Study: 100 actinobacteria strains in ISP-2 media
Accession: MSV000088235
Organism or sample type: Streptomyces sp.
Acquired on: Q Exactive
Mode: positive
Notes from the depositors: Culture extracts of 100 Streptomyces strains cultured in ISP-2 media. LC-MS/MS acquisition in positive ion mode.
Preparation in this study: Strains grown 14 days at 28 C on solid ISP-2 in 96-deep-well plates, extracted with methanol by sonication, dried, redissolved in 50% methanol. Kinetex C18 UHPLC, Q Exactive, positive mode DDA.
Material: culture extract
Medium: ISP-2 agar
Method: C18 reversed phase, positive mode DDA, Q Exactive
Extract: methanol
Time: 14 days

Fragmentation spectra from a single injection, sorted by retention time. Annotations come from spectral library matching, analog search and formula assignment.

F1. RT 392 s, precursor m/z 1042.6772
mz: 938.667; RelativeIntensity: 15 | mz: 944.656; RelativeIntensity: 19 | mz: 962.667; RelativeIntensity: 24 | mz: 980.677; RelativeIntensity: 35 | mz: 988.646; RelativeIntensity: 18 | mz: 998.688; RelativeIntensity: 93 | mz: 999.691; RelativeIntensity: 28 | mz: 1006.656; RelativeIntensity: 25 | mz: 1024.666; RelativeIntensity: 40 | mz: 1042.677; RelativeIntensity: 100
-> C54H96N3O16+; most likely C54H95N3O16 as [M+H]+. No structure assigned. Class: Macrolides and analogues.
Assigned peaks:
  1042.677 = C54H96N3O16+ precursor
  1024.666 = C54H94N3O15+ (loss of H2O)
  1006.656 = C54H92N3O14+ (loss of 2 H2O)
  998.688 = C53H96N3O14+ (loss of CO2)
  988.646 = C54H90N3O13+ (loss of 3 H2O)
  980.677 = C53H94N3O13+ (loss of CH2O3)
  962.667 = C53H92N3O12+ (loss of CH4O4)
  944.656 = C53H90N3O11+ (loss of CH6O5)
  938.667 = C51H92N3O12+

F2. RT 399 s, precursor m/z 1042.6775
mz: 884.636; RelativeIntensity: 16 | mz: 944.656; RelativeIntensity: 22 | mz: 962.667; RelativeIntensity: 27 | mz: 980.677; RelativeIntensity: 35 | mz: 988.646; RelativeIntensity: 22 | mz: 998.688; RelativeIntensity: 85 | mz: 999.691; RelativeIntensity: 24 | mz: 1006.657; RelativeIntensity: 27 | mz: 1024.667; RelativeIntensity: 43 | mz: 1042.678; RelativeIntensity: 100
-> C54H96N3O16+; most likely C54H95N3O16 as [M+H]+. No structure assigned.
Assigned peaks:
  1042.678 = C54H96N3O16+ precursor
  1024.667 = C54H94N3O15+ (loss of H2O)
  1006.657 = C54H92N3O14+ (loss of 2 H2O)
  998.688 = C53H96N3O14+ (loss of CO2)
  988.646 = C54H90N3O13+ (loss of 3 H2O)
  980.677 = C53H94N3O13+ (loss of CH2O3)
  962.667 = C53H92N3O12+ (loss of CH4O4)
  944.656 = C53H90N3O11+ (loss of CH6O5)
  884.636 = C51H86N3O9+

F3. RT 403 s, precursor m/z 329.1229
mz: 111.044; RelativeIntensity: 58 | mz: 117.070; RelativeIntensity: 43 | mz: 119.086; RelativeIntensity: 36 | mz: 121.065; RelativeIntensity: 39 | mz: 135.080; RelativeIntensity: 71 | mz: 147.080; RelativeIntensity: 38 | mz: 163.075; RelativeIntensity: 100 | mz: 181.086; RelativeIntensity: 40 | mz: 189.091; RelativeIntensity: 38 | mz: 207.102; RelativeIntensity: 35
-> C15H21O8+; most likely C15H20O8 as [M+H]+. No structure assigned.
Assigned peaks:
  207.102 = C12H15O3+
  189.091 = C12H13O2+
  181.086 = C10H13O3+
  163.075 = C10H11O2+
  147.080 = C10H11O+
  135.080 = C9H11O+
  121.065 = C8H9O+
  119.086 = C9H11+
  117.070 = C9H9+
  111.044 = C6H7O2+

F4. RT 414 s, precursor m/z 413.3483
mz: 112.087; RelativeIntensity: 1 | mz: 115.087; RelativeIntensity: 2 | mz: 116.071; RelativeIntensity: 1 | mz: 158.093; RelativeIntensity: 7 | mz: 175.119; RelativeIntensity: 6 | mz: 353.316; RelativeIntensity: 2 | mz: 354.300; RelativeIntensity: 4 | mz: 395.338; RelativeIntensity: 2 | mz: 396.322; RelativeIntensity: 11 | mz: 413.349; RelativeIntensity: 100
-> C22H45N4O3+; most likely C22H44N4O3 as [M+H]+. No structure assigned.
Assigned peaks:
  413.349 = C22H45N4O3+ precursor
  396.322 = C22H42N3O3+ (loss of NH3)
  395.338 = C22H43N4O2+ (loss of H2O)
  354.300 = C21H40NO3+ (loss of CH5N3)
  353.316 = C21H41N2O2+ (loss of CH4N2O)
  175.119 = C6H15N4O2+
  158.093 = C6H12N3O2+
  116.071 = C5H10NO2+
  115.087 = C5H11N2O+
  112.087 = C5H10N3+
Possible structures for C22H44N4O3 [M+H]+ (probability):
  16% C16:0 N-Acyl Arginine, CCCCCCCCCCCCCCCC(=O)NC(CCCN=C(N)N)C(=O)O
  84% none of these

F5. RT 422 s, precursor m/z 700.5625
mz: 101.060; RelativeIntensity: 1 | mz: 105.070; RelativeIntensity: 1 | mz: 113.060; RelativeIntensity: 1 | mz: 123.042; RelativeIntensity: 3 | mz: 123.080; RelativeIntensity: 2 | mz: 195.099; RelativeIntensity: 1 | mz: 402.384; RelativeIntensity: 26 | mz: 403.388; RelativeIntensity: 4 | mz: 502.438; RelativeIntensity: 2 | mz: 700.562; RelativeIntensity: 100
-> Not annotated.

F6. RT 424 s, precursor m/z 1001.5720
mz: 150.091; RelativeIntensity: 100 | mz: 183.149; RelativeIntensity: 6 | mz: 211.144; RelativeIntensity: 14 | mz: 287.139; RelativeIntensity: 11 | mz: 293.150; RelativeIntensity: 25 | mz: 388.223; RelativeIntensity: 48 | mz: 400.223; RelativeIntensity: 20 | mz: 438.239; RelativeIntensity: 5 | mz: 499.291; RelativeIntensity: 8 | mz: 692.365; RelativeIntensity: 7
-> C53H77N8O11+; most likely C53H76N8O11 as [M+H]+. No structure assigned. Class: Peptidomimetics.
Assigned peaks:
  287.139 = C16H19N2O3+
  211.144 = C11H19N2O2+
  183.149 = C10H19N2O+
  150.091 = C9H12NO+

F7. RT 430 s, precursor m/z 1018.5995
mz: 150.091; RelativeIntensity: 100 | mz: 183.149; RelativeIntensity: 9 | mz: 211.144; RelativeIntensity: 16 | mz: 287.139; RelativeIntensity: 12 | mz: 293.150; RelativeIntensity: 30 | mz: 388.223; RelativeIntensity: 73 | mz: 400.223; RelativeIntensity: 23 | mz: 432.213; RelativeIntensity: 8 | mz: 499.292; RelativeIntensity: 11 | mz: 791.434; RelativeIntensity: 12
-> C53H80N9O11+; most likely C53H76N8O11 as [M+NH4]+. No structure assigned. Class: Peptidomimetics.
Assigned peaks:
  287.139 = C16H19N2O3+
  211.144 = C11H19N2O2+
  183.149 = C10H19N2O+
  150.091 = C9H12NO+

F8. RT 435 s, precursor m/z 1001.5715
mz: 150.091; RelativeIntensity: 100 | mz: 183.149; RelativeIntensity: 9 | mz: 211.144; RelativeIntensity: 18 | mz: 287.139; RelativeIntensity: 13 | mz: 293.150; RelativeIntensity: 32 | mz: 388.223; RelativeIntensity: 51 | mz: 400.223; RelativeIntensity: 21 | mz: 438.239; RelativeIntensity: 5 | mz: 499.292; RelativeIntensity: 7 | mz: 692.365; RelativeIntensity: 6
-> C53H77N8O11+; most likely C53H76N8O11 as [M+H]+. No structure assigned. Class: Peptidomimetics.
Assigned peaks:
  287.139 = C16H19N2O3+
  211.144 = C11H19N2O2+
  183.149 = C10H19N2O+
  150.091 = C9H12NO+

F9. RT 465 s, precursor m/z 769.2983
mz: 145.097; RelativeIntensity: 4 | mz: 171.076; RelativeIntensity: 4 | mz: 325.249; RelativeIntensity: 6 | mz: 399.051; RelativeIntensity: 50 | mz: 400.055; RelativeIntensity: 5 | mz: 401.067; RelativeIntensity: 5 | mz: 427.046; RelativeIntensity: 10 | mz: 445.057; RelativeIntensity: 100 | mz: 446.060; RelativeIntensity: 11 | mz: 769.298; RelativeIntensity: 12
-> Not annotated.

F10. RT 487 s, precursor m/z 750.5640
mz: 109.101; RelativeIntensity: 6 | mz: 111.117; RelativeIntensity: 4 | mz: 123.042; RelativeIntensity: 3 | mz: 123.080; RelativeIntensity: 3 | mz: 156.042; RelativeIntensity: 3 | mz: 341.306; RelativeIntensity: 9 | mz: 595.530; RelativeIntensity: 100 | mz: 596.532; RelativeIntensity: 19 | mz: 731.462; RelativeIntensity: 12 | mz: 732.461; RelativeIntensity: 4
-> Ion formula probably C40H81NO9P+.
Assigned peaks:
  595.530 = C37H71O5+
  341.306 = C21H41O3+
  109.101 = C8H13+

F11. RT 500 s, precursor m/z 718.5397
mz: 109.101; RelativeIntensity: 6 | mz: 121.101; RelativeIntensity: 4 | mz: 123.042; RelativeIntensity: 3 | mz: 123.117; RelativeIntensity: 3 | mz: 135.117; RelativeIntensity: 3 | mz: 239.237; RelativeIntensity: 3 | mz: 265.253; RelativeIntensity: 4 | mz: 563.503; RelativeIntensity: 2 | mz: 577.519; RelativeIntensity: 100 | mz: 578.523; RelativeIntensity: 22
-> [M+H]+ of PE 34:1, C39H76NO8P (rule-based lipid annotation).
Assigned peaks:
  577.519 = C37H69O4+
  265.253 = C18H33O+
  109.101 = C8H13+

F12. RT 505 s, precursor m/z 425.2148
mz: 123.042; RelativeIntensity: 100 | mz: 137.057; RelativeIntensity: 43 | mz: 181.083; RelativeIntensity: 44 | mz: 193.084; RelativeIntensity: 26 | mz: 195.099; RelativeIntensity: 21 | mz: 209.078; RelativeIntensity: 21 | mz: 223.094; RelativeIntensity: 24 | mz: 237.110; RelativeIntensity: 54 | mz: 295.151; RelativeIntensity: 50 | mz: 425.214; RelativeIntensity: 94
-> C20H34NaO8+; most likely C20H34O8 as [M+Na]+. No structure assigned.
Assigned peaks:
  425.214 = C20H34NaO8+ precursor
  295.151 = C14H24NaO5+
  237.110 = C11H18NaO4+
  223.094 = C10H16NaO4+
  209.078 = C9H14NaO4+
  195.099 = C9H16NaO3+
  193.084 = C9H14NaO3+
  181.083 = C8H14NaO3+
  137.057 = C6H10NaO2+
  123.042 = C5H8NaO2+

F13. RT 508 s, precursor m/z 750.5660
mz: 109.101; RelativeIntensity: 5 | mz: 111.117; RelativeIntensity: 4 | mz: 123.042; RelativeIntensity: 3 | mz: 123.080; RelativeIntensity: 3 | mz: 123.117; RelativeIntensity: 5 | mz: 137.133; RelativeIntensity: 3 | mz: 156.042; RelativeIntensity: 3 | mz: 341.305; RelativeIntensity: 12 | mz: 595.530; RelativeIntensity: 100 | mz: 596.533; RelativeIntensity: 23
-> Level 3: related to PC 30:0, with +C2H4O (+44.0262 Da). 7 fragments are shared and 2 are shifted. Ion C40H81NO9P+, neutral C40H80NO9P. The link is tentative.
Assigned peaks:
  595.530 = C37H71O5+
  156.042 = C3H11NO4P+
  137.133 = C10H17+
  123.117 = C9H15+
  111.117 = C8H15+
  109.101 = C8H13+

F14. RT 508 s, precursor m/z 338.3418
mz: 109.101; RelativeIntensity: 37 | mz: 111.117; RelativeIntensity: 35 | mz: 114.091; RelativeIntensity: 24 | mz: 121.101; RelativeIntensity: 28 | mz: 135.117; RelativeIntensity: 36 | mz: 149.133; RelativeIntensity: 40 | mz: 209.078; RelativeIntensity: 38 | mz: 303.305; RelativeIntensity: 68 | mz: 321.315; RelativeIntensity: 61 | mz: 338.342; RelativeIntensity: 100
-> C22H43NO, [M+H]+: FA 22:1 amide or an isomer (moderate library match).
Assigned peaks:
  338.342 = C22H44NO+ precursor
  321.315 = C22H41O+ (loss of NH3)
  303.305 = C22H39+ (loss of H2O + NH3)
  149.133 = C11H17+
  135.117 = C10H15+
  121.101 = C9H13+
  114.091 = C6H12NO+
  111.117 = C8H15+
  109.101 = C8H13+

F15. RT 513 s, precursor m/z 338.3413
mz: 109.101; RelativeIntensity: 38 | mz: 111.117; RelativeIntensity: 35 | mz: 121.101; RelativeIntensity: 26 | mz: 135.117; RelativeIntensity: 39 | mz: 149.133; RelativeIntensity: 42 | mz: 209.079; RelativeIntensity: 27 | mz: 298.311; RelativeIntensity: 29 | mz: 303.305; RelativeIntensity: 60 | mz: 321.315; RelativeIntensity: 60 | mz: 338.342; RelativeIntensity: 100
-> [M+H]+ of C22H43NO. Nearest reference: FA 22:1 amide; the fit is partial. (fatty acid amide).
Assigned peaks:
  338.342 = C22H44NO+ precursor
  321.315 = C22H41O+ (loss of NH3)
  303.305 = C22H39+ (loss of H2O + NH3)
  149.133 = C11H17+
  135.117 = C10H15+
  121.101 = C9H13+
  111.117 = C8H15+
  109.101 = C8H13+

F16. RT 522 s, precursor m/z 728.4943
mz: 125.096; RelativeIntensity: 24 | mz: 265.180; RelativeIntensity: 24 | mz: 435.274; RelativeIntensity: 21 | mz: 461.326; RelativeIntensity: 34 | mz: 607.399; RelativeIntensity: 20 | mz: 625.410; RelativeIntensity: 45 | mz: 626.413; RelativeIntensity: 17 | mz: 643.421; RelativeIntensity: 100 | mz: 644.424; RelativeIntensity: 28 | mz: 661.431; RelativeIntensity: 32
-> C39H70NO11+; most likely C39H66O11 as [M+NH4]+. No structure assigned.
Assigned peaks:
  661.431 = C38H61O9+ (loss of CH9NO2)
  643.421 = C38H59O8+ (loss of CH11NO3)
  625.410 = C38H57O7+
  461.326 = C28H45O5+
  435.274 = C25H39O6+
  265.180 = C16H25O3+
  125.096 = C8H13O+

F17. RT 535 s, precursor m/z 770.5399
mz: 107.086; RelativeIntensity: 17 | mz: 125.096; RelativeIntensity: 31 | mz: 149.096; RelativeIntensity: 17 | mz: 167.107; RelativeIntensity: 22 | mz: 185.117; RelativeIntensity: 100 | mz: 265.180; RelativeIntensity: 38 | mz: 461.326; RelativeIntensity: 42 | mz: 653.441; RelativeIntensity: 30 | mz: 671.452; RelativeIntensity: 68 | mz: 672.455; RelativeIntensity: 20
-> C42H76NO11+; most likely C42H72O11 as [M+NH4]+. No structure assigned.
Assigned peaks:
  671.452 = C40H63O8+ (loss of C2H13NO3)
  653.441 = C40H61O7+
  461.326 = C28H45O5+
  265.180 = C16H25O3+
  185.117 = C10H17O3+
  167.107 = C10H15O2+
  149.096 = C10H13O+
  125.096 = C8H13O+
  107.086 = C8H11+

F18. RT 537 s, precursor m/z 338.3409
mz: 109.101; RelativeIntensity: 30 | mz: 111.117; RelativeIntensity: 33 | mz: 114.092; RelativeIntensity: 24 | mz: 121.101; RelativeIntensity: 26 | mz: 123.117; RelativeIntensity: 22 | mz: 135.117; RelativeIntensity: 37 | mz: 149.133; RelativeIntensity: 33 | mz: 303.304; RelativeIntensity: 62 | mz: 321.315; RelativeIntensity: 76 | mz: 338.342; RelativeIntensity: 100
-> [M+H]+ of C22H43NO. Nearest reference: FA 22:1 amide; the fit is partial. Class: fatty acid amide.
Assigned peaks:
  338.342 = C22H44NO+ precursor
  321.315 = C22H41O+ (loss of NH3)
  303.304 = C22H39+ (loss of H2O + NH3)
  149.133 = C11H17+
  135.117 = C10H15+
  123.117 = C9H15+
  121.101 = C9H13+
  114.092 = C6H12NO+
  111.117 = C8H15+
  109.101 = C8H13+
